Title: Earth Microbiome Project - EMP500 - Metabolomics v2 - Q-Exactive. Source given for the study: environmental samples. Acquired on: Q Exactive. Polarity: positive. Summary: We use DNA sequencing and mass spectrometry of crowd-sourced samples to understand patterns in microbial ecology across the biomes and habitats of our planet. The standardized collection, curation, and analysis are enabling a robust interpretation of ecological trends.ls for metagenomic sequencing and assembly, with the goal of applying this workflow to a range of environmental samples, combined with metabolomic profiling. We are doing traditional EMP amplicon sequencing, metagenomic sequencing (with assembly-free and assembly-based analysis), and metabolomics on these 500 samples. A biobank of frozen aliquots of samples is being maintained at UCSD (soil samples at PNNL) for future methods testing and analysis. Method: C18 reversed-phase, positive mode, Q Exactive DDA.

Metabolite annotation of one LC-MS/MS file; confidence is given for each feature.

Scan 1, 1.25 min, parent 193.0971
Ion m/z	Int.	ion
72.045	7	C3H6NO+
79.055	4	C6H7+
105.034	10	C7H5O+
105.070	7	C8H9+
107.086	7	C8H11+
119.086	6	C9H11+
122.060	12	C7H8NO+
133.065	4	C9H9O+
133.101	9
147.081	8
147.117	8
148.039	77	C8H6NO2+
148.075	4	C9H10NO+
150.091	12	C9H12NO+
151.112	4
161.055	11
176.070	22	C10H10NO2+
193.097	100	C10H13N2O2+ (precursor)
What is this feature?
C10H13N2O2+; most likely C10H12N2O2 as [M+H]+. No structure assigned.
Structure candidates for C10H12N2O2 [M+H]+, most likely first: 4-N-ethylbenzene-1,4-dicarboxamide, CCNC(=O)c1ccc(C(N)=O)cc1, p=7%; 3-N-ethylbenzene-1,3-dicarboxamide, CCNC(=O)c1cccc(C(N)=O)c1, p=6%; 4-N,4-N-dimethylbenzene-1,4-dicarboxamide, CN(C)C(=O)c1ccc(C(N)=O)cc1, p=3%; something else, p=84%

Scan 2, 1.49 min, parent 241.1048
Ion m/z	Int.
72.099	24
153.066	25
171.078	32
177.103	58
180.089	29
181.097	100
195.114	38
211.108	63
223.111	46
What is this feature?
Not annotated.

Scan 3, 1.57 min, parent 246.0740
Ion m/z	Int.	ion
60.081	9	C3H10N+
85.029	100	C4H5O2+
86.096	20
87.100	10
187.097	17
246.075	13	C11H13NNaO4+ (precursor)
Best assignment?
C11H13NNaO4+; most likely C11H13NO4 as [M+Na]+. No structure assigned. Class: Carboxylic acids and derivatives. This ion alone may not settle the call.

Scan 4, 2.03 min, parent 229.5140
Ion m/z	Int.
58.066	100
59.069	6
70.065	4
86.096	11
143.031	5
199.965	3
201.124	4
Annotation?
Unassigned.

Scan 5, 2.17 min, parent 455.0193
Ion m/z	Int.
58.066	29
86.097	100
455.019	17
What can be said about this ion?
Unassigned.

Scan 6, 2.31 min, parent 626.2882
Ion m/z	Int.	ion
132.865	5
157.180	6
180.064	10
304.127	25	C21H17FO+•
348.153	100	C23H21FO2+•
366.165	18	C26H21FN+
626.295	11	C34H37FN7O4+ (precursor)
What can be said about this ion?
Level 4: C34H36FN7O4 | [M+H]+.

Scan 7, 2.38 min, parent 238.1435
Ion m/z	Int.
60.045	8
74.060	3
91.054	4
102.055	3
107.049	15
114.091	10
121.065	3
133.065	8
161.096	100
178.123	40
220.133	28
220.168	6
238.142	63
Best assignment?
No annotation.

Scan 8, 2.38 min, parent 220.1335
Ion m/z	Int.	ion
60.045	6	C2H6NO+
72.081	3	C4H10N+
91.054	3	C7H7+
105.070	2
107.049	15	C7H7O+
114.091	7	C6H12NO+
131.086	3	C10H11+
133.065	7	C9H9O+
133.101	3
161.096	61	C11H13O+
174.091	3	C11H12NO+
174.128	3	C12H16N+
175.112	3	C12H15O+
177.115	5
178.123	17	C11H16NO+
192.066	2
202.122	44	C13H16NO+
220.133	100	C13H18NO2+ (precursor)
Annotation?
Composition C13H18NO2+; not identified further.

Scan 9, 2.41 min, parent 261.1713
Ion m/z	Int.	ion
69.070	5	C5H9+
72.081	8	C4H10N+
86.097	5	C5H12N+
103.054	6	C8H7+
114.103	67	C5H12N3+
115.086	13	C5H11N2O+
131.049	99	C9H7O+
147.091	6	C9H11N2+
149.108	5	C9H13N2+
176.118	26	C10H14N3+
193.072	45
201.139	31	C13H17N2+
202.122	45	C13H16NO+
204.113	5	C11H14N3O+
215.107	5
243.149	5
244.144	38	C14H18N3O+
261.170	100	C14H21N4O+ (precursor)
What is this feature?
C14H21N4O+; most likely C14H20N4O as [M+H]+. No structure assigned.
Structure candidates for C14H20N4O [M+H]+, most likely first: N-[4-(diaminomethylideneamino)butyl]-3-phenylprop-2-enamide, N=C(N)NCCCCNC(=O)C=Cc1ccccc1 (in silico), p=17%; something else, p=83%

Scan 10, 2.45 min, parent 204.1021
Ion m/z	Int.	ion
58.066	9	C3H8N+
136.062	4
145.065	100	C10H9O+
187.075	4	C12H11O2+
204.102	14	C12H14NO2+ (precursor)
What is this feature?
Composition C12H14NO2+; not identified further.

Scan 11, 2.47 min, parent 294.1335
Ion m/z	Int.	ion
206.081	5	C11H12NO3+
220.097	4	C12H14NO3+
232.133	4	C14H18NO2+
248.128	20	C14H18NO3+
276.123	100	C15H18NO4+
294.134	52	C15H20NO5+ (precursor)
Best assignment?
C15H20NO5+; most likely C15H19NO5 as [M+H]+. No structure assigned.

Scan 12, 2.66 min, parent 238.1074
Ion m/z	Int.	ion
60.045	45	C2H6NO+
91.054	73	C7H7+
102.055	65	C4H8NO2+
107.085	4
120.065	100	C4H10NO3+
133.101	4
136.075	4
160.075	6	C10H10NO+
161.096	5
175.112	7
178.086	7	C10H12NO2+
179.106	4
193.122	5
206.081	4	C11H12NO3+
220.097	28	C12H14NO3+
220.131	10
221.117	7
238.107	8	C12H16NO4+ (precursor)
Identity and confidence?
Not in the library, but it fragments like a known compound (O=C(Cc1ccccc1)NC(CO)C(=O)O) offset by +14.0157 = +CH2. 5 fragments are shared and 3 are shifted. Ion C12H16NO4+, neutral C12H15NO4. Probably one more CH2 (methylated form or homolog); the site is not known. The formula is firmer than the structure.

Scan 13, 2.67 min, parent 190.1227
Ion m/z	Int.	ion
81.070	28	C6H9+
82.065	82	C5H8N+
91.054	6	C7H7+
94.065	6	C6H8N+
105.070	3
108.044	34	C6H6NO+
108.081	5	C7H10N+
109.065	74	C7H9O+
131.085	6	C10H11+
145.101	16
157.088	14	C11H11N+•
162.055	13
162.090	3
172.112	100	C12H14N+
173.096	6	C12H13O+
190.122	73	C12H16NO+ (precursor)
Best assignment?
Composition C12H16NO+; not identified further.

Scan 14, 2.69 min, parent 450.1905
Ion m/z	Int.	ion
76.039	15	C2H6NO2+
84.045	9	C4H6NO+
92.016	7	C2H6NOS+
99.055	37	C4H7N2O+
112.039	6	C5H6NO2+
127.050	13	C5H7N2O2+
130.050	52	C5H8NO3+
145.061	97	C5H9N2O3+
153.066	14	C7H9N2O2+
177.033	100
178.017	18	C5H8NO4S+
181.061	11	C8H9N2O3+
195.044	35
199.071	27	C8H11N2O4+
256.093	9	C10H14N3O5+
274.103	13	C10H16N3O6+
288.064	12	C10H14N3O5S+
306.076	24	C10H16N3O6S+
Which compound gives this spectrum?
C18H32N3O8S+; most likely C18H31N3O8S as [M+H]+. No structure assigned. Class: Carboxylic acids and derivatives.

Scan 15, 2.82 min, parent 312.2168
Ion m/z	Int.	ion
152.071	3	C8H10NO2+
153.078	6
166.086	3
195.029	3
276.196	74	C17H26NO2+
294.171	5
294.206	73	C17H28NO3+
312.217	100	C17H30NO4+ (precursor)
Best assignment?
C17H30NO4+; most likely C17H29NO4 as [M+H]+. No structure assigned.

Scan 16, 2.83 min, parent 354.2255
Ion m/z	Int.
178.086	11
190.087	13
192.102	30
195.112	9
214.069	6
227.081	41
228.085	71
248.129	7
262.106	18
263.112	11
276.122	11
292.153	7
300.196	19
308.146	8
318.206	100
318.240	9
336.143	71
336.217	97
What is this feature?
Unknown.

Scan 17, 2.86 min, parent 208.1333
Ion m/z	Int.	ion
93.070	6	C7H9+
105.070	4	C8H9+
107.086	10	C8H11+
119.086	15	C9H11+
121.065	4
121.101	36
131.086	4	C10H11+
135.081	4
135.117	6
145.101	14
147.080	6	C10H11O+
149.060	3	C9H9O2+
149.096	23	C10H13O+
163.112	100	C11H15O+
173.096	5	C12H13O+
190.121	3
191.107	98	C12H15O2+
208.133	52	C12H18NO2+ (precursor)
What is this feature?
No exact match. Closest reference: 2-Methyl-3-methoxy-4-phenylbutyric acid, COC(Cc1ccccc1)C(C)C(=O)O ([M+H]+ 209.1172), shifted by -0.9840 (+HN -O). 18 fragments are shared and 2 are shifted. Ion C12H18NO2+, neutral C12H17NO2. Most simply O replaced by NH (such as acid to amide), position undetermined. The link is tentative.

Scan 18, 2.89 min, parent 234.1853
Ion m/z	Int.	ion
160.112	18	C11H14N+
216.175	100	C15H22N+
234.185	47	C15H24NO+ (precursor)
Best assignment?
C15H24NO+; most likely C15H23NO as [M+H]+. No structure assigned.
Structure candidates for C15H23NO [M+H]+, most likely first: Cananodine, Cc1ccc2c(n1)CC(C(C)(C)O)CCC2C, p=10%; something else, p=90%

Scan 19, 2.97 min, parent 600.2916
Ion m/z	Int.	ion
84.081	8	C5H10N+
111.044	8	C6H7O2+
147.044	100	C9H7O2+
150.091	38	C9H12NO+
180.102	37	C10H14NO2+
198.112	15	C10H16NO3+
204.102	92	C12H14NO2+
216.123	15	C10H18NO4+
234.133	9	C10H20NO5+
273.159	21	C16H21N2O2+
275.175	16	C16H23N2O2+
292.201	6	C16H26N3O2+
370.212	13	C21H28N3O3+
382.212	10	C22H28N3O3+
400.221	9
438.239	8	C25H32N3O4+
516.249	19	C30H34N3O5+
546.260	13	C31H36N3O6+
Identity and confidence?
C31H42N3O9+; most likely C31H41N3O9 as [M+H]+. No structure assigned.
Structure candidates for C31H41N3O9 [M+H]+, most likely first: O=C(C=Cc1ccc(O)cc1)NCCCN(CCCCNCC(=O)C(O)C(O)C(O)CO)C(=O)C=Cc1ccc(O)cc1 (in silico), p=14%; something else, p=86%

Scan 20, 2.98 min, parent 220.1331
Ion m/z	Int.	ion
105.070	3	C8H9+
117.070	6	C9H9+
131.086	10	C10H11+
133.101	4
147.117	3
159.080	3	C11H11O+
159.117	4
160.121	5
161.096	3	C11H13O+
174.135	3
175.112	6	C12H15O+
175.147	3
202.087	3
202.122	13	C13H16NO+
202.158	12
203.070	8
203.107	3	C13H15O2+
220.133	100	C13H18NO2+ (precursor)
Which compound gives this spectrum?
Composition C13H18NO2+; not identified further.

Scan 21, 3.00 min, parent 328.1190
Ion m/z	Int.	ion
81.070	5	C6H9+
95.086	20	C7H11+
148.004	100
202.120	4	C11H17NNaO+
269.081	6	C11H18NaO4S+
328.119	25	C13H23NNaO5S+ (precursor)
Annotation?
C13H23NNaO5S+; most likely C13H23NO5S as [M+Na]+. No structure assigned.

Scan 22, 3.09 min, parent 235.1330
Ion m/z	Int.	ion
95.086	25	C7H11+
105.070	28	C8H9+
107.085	24	C8H11+
119.086	38	C9H11+
133.101	41
147.117	29
157.101	29	C12H13+
161.096	24	C11H13O+
161.132	23	C12H17+
171.117	19	C13H15+
175.112	50	C12H15O+
175.148	54
179.107	25	C11H15O2+
189.127	38	C13H17O+
189.164	20
217.123	30	C14H17O2+
217.159	35
235.132	100	C14H19O3+ (precursor)
Best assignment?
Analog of Eremofortin B (C=C(C)C1CC2(C)C(=CC1=O)C1OC1C(O)C2C); mass difference -14.0157, -CH2. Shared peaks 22, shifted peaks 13. So [M+H]+ of C14H18O3. The scaffold is a hypothesis.

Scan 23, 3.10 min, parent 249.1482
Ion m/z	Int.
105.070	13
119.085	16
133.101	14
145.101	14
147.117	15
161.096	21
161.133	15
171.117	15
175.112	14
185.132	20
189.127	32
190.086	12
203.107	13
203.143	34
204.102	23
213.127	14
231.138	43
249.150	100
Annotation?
Not annotated.

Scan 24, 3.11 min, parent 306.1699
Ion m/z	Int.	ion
185.083	9
189.078	8
200.070	3
202.086	20	C12H12NO2+
216.102	5	C13H14NO2+
255.125	3
258.149	3
270.149	55	C17H20NO2+
288.159	100	C17H22NO3+
306.170	98	C17H24NO4+ (precursor)
What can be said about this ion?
C17H24NO4+; most likely C17H23NO4 as [M+H]+. No structure assigned.

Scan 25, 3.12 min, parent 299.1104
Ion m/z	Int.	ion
81.070	2
95.049	2
97.065	2
105.070	2	C8H9+
127.037	5	C4H8NaO3+
147.081	2
175.075	3	C11H11O2+
195.063	25	C8H12NaO4+
213.073	44	C8H14NaO5+
221.080	2	C12H13O4+
235.075	2
235.097	2
245.081	2
253.107	2
255.064	2
281.120	2
281.152	2
299.110	100	C12H20NaO7+ (precursor)
What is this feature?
C12H20NaO7+; most likely C12H20O7 as [M+Na]+. No structure assigned.
Structure candidates for C12H20O7 [M+Na]+, most likely first: 3R-[3R-(3R-Hydroxybutyryloxy)-butyryloxy)buteric acid, CC(O)CC(=O)OC(C)CC(=O)OC(C)CC(=O)O, p=49%; something else, p=51%

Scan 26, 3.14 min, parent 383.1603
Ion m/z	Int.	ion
156.081	13	C11H10N+
180.081	7	C13H10N+
212.070	18	C13H10NO2+
238.086	6	C15H12NO2+
239.094	7	C15H13NO2+•
240.102	12	C15H14NO2+
244.095	11
250.122	7	C17H16NO+
252.103	9	C16H14NO2+
263.118	5	C17H15N2O+
278.117	6	C18H16NO2+
279.149	6	C18H19N2O+
310.144	12	C19H20NO3+
323.139	20	C19H19N2O3+
323.175	8
338.136	10
351.135	9	C20H19N2O4+
383.160	100	C21H23N2O5+ (precursor)
Which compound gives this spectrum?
C21H23N2O5+; most likely C21H22N2O5 as [M+H]+. No structure assigned.

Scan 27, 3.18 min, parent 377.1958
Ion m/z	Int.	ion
99.044	14	C5H7O2+
135.080	11	C9H11O+
141.054	74	C7H9O3+
159.117	12
161.096	17	C11H13O+
171.117	100	C13H15+
173.132	13	C13H17+
183.117	37	C14H15+
189.127	63	C13H17O+
201.127	37	C14H17O+
213.127	11	C15H17O+
219.102	11	C13H15O3+
219.138	31	C14H19O2+
231.138	11	C15H19O2+
329.175	18	C20H25O4+
341.175	14	C21H25O4+
359.185	42	C21H27O5+
377.196	56	C21H29O6+ (precursor)
Which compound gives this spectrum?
Composition C21H29O6+; not identified further. Class: Naphthopyrans.

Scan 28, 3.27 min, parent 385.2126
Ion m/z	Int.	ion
72.081	36	C4H10N+
107.049	31	C7H7O+
149.060	10	C9H9O2+
219.149	5	C13H19N2O+
220.133	100	C13H18NO2+
237.160	70	C13H21N2O2+
385.213	23	C22H29N2O4+ (precursor)
What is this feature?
Composition C22H29N2O4+; not identified further.

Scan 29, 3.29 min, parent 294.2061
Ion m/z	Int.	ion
192.102	24	C11H14NO2+
193.110	6
276.196	100	C17H26NO2+
294.206	69	C17H28NO3+ (precursor)
What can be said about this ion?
C17H28NO3+; most likely C17H27NO3 as [M+H]+. No structure assigned.
